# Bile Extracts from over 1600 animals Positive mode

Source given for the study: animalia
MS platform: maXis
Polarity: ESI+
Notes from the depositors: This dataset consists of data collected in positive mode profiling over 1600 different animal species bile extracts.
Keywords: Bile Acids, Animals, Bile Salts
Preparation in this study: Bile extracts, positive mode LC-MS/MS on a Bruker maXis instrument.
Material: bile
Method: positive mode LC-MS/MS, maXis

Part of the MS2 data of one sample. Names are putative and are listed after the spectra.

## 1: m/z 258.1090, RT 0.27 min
DOMINANT (>30%): 104.1067 [C5H14NO+] / 124.9985 [C2H6O4P+] / 184.0708
INTERMEDIATE (5-30%): 98.9840 [H4O4P+] / 185.0761 / 258.1104 [C8H21NO6P+ (precursor)]
MINOR (<5%): 105.1127 / 130.0953 / 137.0426 / 143.0057 / 166.0629 [C5H13NO3P+ (loss of C3H8O3)] / 167.0271 / 211.1086 / 240.0972
## 2: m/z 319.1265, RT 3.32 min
DOMINANT (>30%): 213.0986 / 226.0741 / 241.0951 [C14H13N2O2+ (loss of C2H6O3)] / 256.0960 [C15H14NO3+ (loss of CH5NO2)] / 283.1076 [C16H15N2O3+ (loss of 2 H2O)]
INTERMEDIATE (5-30%): 198.0803 / 212.0897 [C10H14NO4+] / 227.1181 [C14H15N2O+ (loss of C2H4O4)] / 229.0697 / 229.0964 [C13H13N2O2+ (loss of C3H6O3)] / 240.0898 / 242.0969 / 255.1168 / 257.0952
## 3: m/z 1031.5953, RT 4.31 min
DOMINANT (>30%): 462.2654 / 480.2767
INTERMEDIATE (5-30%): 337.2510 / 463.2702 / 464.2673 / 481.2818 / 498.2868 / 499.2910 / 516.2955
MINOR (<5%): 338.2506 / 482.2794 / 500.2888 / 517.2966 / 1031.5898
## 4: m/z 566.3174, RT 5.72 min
DOMINANT (>30%): 146.9800 / 184.0722
INTERMEDIATE (5-30%): 117.0634 / 119.0860 [C9H11+] / 121.1061 / 124.9914 / 163.1247 / 185.0776 / 203.1683 / 361.2767 / 383.2621 / 507.1838 / 507.2469 [C25H41NaO7P+ (loss of C3H9N)] / 508.2499
## 5: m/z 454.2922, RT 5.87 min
DOMINANT (>30%): 313.2712 [C19H37O3+]
INTERMEDIATE (5-30%): 95.0859 [C7H11+] / 98.9834 [H4O4P+] / 155.0100 [C3H8O5P+] / 184.0700 / 239.2361 [C16H31O+] / 257.2452 [C16H33O2+] / 282.2731 / 283.2790 / 314.2777
MINOR (<5%): 124.0133 / 171.0038 / 313.1604 / 321.0294
## 6: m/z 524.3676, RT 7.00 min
DOMINANT (>30%): 184.0735 [C5H15NO4P+]
INTERMEDIATE (5-30%): 104.1053 [C5H14NO+] / 185.0746 / 341.2988
MINOR (<5%): 105.1105 / 123.0916 / 125.0012 [C2H6O4P+] / 184.0156 / 238.1484 / 241.0681 / 258.1210 / 262.9208 / 283.2406 / 506.3422
## 7: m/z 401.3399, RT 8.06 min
DOMINANT (>30%): 401.3412 [C27H45O2+ (precursor)]
INTERMEDIATE (5-30%): 95.0803 / 147.1150 / 157.1007 [C12H13+] / 159.1167 [C12H15+] / 163.1118 [C11H15O+] / 175.1094 / 177.1266 [C12H17O+] / 213.1620 [C16H21+] / 253.1942 / 271.2007 / 365.3194 [C27H41+ (loss of 2 H2O)] / 383.3301 [C27H43O+ (loss of H2O)] / 384.3279
## 8: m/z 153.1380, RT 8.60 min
DOMINANT (>30%): 153.1380 [C9H17N2+ (precursor)]
INTERMEDIATE (5-30%): 96.0794 [C6H10N+ (loss of C3H7N)] / 111.0905 [C6H11N2+ (loss of C3H6)] / 125.1063 [C7H13N2+ (loss of C2H4)]
MINOR (<5%): 95.0554 / 98.0864 / 126.1102 / 151.1304
## 9: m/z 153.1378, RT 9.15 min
DOMINANT (>30%): 153.1373 [C9H17N2+ (precursor)]
INTERMEDIATE (5-30%): 125.1083 [C7H13N2+ (loss of C2H4)]
MINOR (<5%): 96.0664 / 97.0756 [C5H9N2+ (loss of C4H8)] / 112.1030 / 137.1104
## 10: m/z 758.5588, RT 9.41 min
DOMINANT (>30%): 184.0722 [C5H15NO4P+]
INTERMEDIATE (5-30%): 185.0726 / 216.9232 / 226.9501
MINOR (<5%): 158.9367 / 158.9641 / 186.0736 / 218.9241 / 294.9374 / 352.9010 / 362.9143 / 420.8840 / 758.5686 [C42H81NO8P+ (precursor)]

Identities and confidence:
1 (258.1090): Ion formula C8H21NO6P+; adduct and structure open. Class: Glycerophospholipids.
2 (319.1265): Likely formula C16H18N2O5 ([M+H]+, ion C16H19N2O5+).
Ranked candidates for C16H18N2O5 [M+H]+: C=CC1=C(C)C(O)(C=C2NC(=O)C(CCC(=O)O)=C2C)NC1=O: 0.09; C=CC1=C(C)C(=O)NC1(O)C=C1NC(=O)C(CCC(=O)O)=C1C: 0.08; C=CC1=C(C)C(=O)NC1=CC1(O)NC(=O)C(CCC(=O)O)=C1C: 0.05; none of these: 0.78
3 (1031.5953): Ion formula C52H91N2O14S2+; adduct and structure open. Class: Steroids and steroid derivatives.
Ranked candidates for C26H45NO7S [2M+H]+: Taurocholic acid, CC(CCC(=O)NCCS(=O)(=O)O)C1CCC2C3C(O)CC4CC(O)CCC4(C)C3CC(O)C12C: 0.30; CC1CC(O)CC2CC(O)C3C(CC(O)C4(C)C(C(C)CCC(=O)NCCS(=O)(=O)O)CCC34)C12: 0.03; none of these: 0.67
4 (566.3174): Ion formula C28H50NNaO7P+; adduct and structure open. Class: Glycerophospholipids.
5 (454.2922): Ion formula C21H45NO7P+; adduct and structure open. Class: Glycerophospholipids.
6 (524.3676): Level 3: LPC 18:0 | C26H54NO7P | [M+H]+.
7 (401.3399): Ion formula C27H45O2+; adduct and structure open. Class: Steroids and steroid derivatives.
Ranked candidates for C27H44O2 [M+H]+: 7-Oxocholesterol, CC(C)CCCC(C)C1CCC2C3C(=O)C=C4CC(O)CCC4(C)C3CCC12C: 0.28; Calcidiol, C=C1CCC(O)CC1=CC=C1CCCC2(C)C1CCC2C(C)CCCC(C)(C)O: 0.10; CC(C)CCCC(C)C1C2OC2C2C3CC=C4CC(O)CCC4(C)C3CCC12C: 0.04; none of these: 0.58
8 (153.1380): Ion formula C9H17N2+; adduct and structure open. Class: Azepanes.
9 (153.1378): Ion formula C9H17N2+; adduct and structure open.
10 (758.5588): Likely formula C42H80NO8P ([M+H]+, ion C42H81NO8P+). Class: Glycerophospholipids.
